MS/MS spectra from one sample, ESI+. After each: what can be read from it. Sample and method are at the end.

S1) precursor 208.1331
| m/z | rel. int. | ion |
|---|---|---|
| 208.133 | 100 | C12H18NO2+ precursor |
| 150.091 | 27 | C9H12NO+ (loss of C3H6O) |
| 108.081 | 14 | C7H10N+ (loss of C5H8O2) |
| 190.122 | 8 | C12H16NO+ (loss of H2O) |
| 180.138 | 7 | C11H18NO+ (loss of CO) |
| 122.096 | 6 | C8H12N+ (loss of C4H6O2) |
| 106.065 | 6 | C7H8N+ (loss of C5H10O2) |
| 85.028 | 6 | C4H5O2+ (loss of C8H13N) |
| 165.091 | 6 | C10H13O2+ (loss of C2H5N) |
| 190.085 | 4 |  |
Annotation?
Ion formula C12H18NO2+; adduct and structure open. (p = 0.99). It comes off at 2.7 min.

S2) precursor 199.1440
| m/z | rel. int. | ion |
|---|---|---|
| 140.107 | 100 | C8H14NO+ (loss of C2H5NO) |
| 199.144 | 45 | C10H19N2O2+ precursor |
| 157.133 | 39 | C8H17N2O+ (loss of C2H2O) |
| 98.060 | 13 | C5H8NO+ (loss of C5H11NO) |
| 135.080 | 8 |  |
| 181.061 | 8 |  |
| 139.123 | 7 | C8H15N2+ (loss of C2H4O2) |
| 153.066 | 7 |  |
| 86.096 | 6 | C5H12N+ (loss of C5H7NO2) |
| 95.049 | 6 | C6H7O+ (loss of C4H12N2O) |
Which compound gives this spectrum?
Ion formula C10H19N2O2+; adduct and structure open. (p = 0.99). It comes off at 2.8 min.

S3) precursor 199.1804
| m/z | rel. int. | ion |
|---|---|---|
| 114.091 | 100 | C6H12NO+ (loss of C5H11N) |
| 131.118 | 69 | C6H15N2O+ (loss of C5H8) |
| 199.180 | 16 | C11H23N2O+ precursor |
Which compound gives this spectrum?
Ion C11H23N2O+, likely [M+H]+ of C11H22N2O; structure open. (p = 0.93). It comes off at 2.6 min.
Structure candidates for C11H22N2O [M+H]+, most likely first: CC(=O)NCCCCNC1CCCC1, p=16%; something else, p=84%

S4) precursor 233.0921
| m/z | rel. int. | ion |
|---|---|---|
| 233.092 | 100 | C12H13N2O3+ precursor |
| 202.050 | 36 | C11H8NO3+ (loss of CH5N) |
| 111.080 | 11 |  |
| 215.081 | 6 | C12H11N2O2+ (loss of H2O) |
| 187.087 | 4 | C11H11N2O+ (loss of CH2O2) |
| 85.065 | 3 | C5H9O+ (loss of C7H4N2O2) |
| 220.061 | 3 |  |
| 146.060 | 3 | C9H8NO+ (loss of C3H5NO2) |
| 113.060 | 3 | C6H9O2+ (loss of C6H4N2O) |
| 188.070 | 3 | C11H10NO2+ (loss of CH3NO) |
Annotation?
Ion formula C12H13N2O3+; adduct and structure open. (p = 0.99). It comes off at 2.7 min.

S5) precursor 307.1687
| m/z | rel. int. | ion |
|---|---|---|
| 307.167 | 100 | C13H27N2O4S+ precursor |
| 84.081 | 98 | C5H10N+ |
| 243.170 | 85 | C12H23N2O3+ (loss of CH4OS) |
| 215.139 | 73 | C10H19N2O3+ (loss of C3H8OS) |
| 289.119 | 20 |  |
| 84.044 | 15 | C4H6NO+ |
| 169.133 | 11 | C9H17N2O+ (loss of C4H10O3S) |
| 86.060 | 7 | C4H8NO+ |
| 289.083 | 6 |  |
| 289.155 | 6 |  |
What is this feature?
Level 4: C13H27N2O4S+. It comes off at 2.7 min.

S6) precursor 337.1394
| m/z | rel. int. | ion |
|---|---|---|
| 337.140 | 100 | C16H21N2O6+ precursor |
| 319.129 | 27 | C16H19N2O5+ (loss of H2O) |
| 305.113 | 9 | C15H17N2O5+ (loss of CH4O) |
| 277.118 | 7 | C14H17N2O4+ (loss of C2H4O2) |
| 319.091 | 7 |  |
| 301.118 | 7 | C16H17N2O4+ (loss of 2 H2O) |
| 319.167 | 7 |  |
| 143.070 | 7 | C7H11O3+ (loss of C9H10N2O3) |
| 275.139 | 6 | C15H19N2O3+ (loss of CH2O3) |
| 291.134 | 6 | C15H19N2O4+ (loss of CH2O2) |
Identity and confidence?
Ion formula C16H21N2O6+; adduct and structure open. (p = 0.99). It comes off at 2.7 min.

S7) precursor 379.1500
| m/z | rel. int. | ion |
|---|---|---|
| 379.151 | 100 | C18H23N2O7+ precursor |
| 319.129 | 42 | C16H19N2O5+ (loss of C2H4O2) |
| 361.140 | 33 | C18H21N2O6+ (loss of H2O) |
| 301.118 | 22 | C16H17N2O4+ (loss of C2H6O3) |
| 361.101 | 6 |  |
| 333.144 | 6 | C17H21N2O5+ (loss of CH2O2) |
| 273.123 | 6 | C15H17N2O3+ (loss of C3H6O4) |
| 302.103 | 5 | C16H16NO5+ (loss of C2H7NO2) |
| 283.108 | 4 | C16H15N2O3+ (loss of C2H8O4) |
| 317.150 | 4 | C17H21N2O4+ (loss of CH2O3) |
Annotation?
Ion formula C18H23N2O7+; adduct and structure open. (p = 0.92). It comes off at 2.7 min.

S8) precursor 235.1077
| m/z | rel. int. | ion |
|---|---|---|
| 217.097 | 100 | C12H13N2O2+ (loss of H2O) |
| 235.108 | 88 | C12H15N2O3+ precursor |
| 188.058 | 10 |  |
| 189.066 | 10 | C10H9N2O2+ (loss of C2H6O) |
| 189.103 | 9 | C11H13N2O+ (loss of CH2O2) |
| 136.076 | 8 | C8H10NO+ (loss of C4H5NO2) |
| 207.077 | 8 | C10H11N2O3+ (loss of C2H4) |
| 158.060 | 6 | C10H8NO+ (loss of C2H7NO2) |
| 146.060 | 5 | C9H8NO+ (loss of C3H7NO2) |
| 217.055 | 5 |  |
Which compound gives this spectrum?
Ion C12H15N2O3+, likely [M+H]+ of C12H14N2O3; structure open. (p = 0.80). It comes off at 2.7 min.

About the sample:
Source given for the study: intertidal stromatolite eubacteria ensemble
MS platform: Q Exactive
Extract: methanol (100%)
Setting: stromatolite barrage pool
Method: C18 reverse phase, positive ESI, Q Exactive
Material: pool water (dissolved organic matter)
Site: S7
Data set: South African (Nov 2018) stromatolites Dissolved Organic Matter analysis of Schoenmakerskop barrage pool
